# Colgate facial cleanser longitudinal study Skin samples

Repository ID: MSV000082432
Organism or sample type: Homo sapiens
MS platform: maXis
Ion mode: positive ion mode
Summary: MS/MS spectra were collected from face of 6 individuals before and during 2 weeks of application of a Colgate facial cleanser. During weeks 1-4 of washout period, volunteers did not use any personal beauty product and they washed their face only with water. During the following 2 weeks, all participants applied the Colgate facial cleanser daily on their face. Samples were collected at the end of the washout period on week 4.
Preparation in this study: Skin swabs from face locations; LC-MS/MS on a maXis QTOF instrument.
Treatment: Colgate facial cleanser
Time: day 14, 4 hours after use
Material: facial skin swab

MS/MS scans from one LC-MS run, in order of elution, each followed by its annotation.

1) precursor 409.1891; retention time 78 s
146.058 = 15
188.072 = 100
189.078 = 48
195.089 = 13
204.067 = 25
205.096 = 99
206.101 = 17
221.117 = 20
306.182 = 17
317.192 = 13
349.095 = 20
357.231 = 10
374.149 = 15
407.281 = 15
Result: Ion formula C22H25N4O4+; adduct and structure open. Class: Indoles and derivatives.
Peak formulas, by exact mass: 188.072 C11H10NO2+; 204.067 C11H10NO3+; 205.096 C11H13N2O2+; 221.117 C13H17O3+; 374.149 C22H20N3O3+ (loss of H2O + NH3)

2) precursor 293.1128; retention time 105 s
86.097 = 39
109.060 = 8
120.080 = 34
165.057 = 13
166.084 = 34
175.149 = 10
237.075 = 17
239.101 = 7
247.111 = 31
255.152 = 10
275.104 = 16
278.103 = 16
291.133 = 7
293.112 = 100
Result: Ion formula probably C14H17N2O5+.
Peak formulas, by exact mass: 86.097 C5H12N+; 109.060 C2H9N2O3+; 120.080 C8H10N+; 237.075 C12H13O5+ (loss of C2H4N2); 239.101 C11H15N2O4+ (loss of C3H2O); 275.104 C14H15N2O4+ (loss of H2O); 293.112 precursor

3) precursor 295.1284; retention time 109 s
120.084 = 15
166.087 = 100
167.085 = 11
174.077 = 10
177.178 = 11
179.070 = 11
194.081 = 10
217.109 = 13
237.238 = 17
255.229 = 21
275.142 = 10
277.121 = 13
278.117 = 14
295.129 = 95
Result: Likely formula C14H18N2O5 ([M+H]+, ion C14H19N2O5+). Class: Carboxylic acids and derivatives.
Peak formulas, by exact mass: 166.087 C9H12NO2+; 167.085 C13H11+; 174.077 C7H12NO4+; 179.070 C10H11O3+; 194.081 C10H12NO3+; 295.129 precursor
Ranked candidates for C14H18N2O5 [M+H]+: Glutamylphenylalanine, NC(CCC(=O)NC(Cc1ccccc1)C(=O)O)C(=O)O, p=16%; 4-amino-4-[(1-carboxy-2-phenylethyl)carbamoyl]butanoic acid, NC(CCC(=O)O)C(=O)NC(Cc1ccccc1)C(=O)O, p=6%; CC(=O)NC(CO)C(=O)NC(Cc1ccccc1)C(=O)O, p=5%; other, p=73%
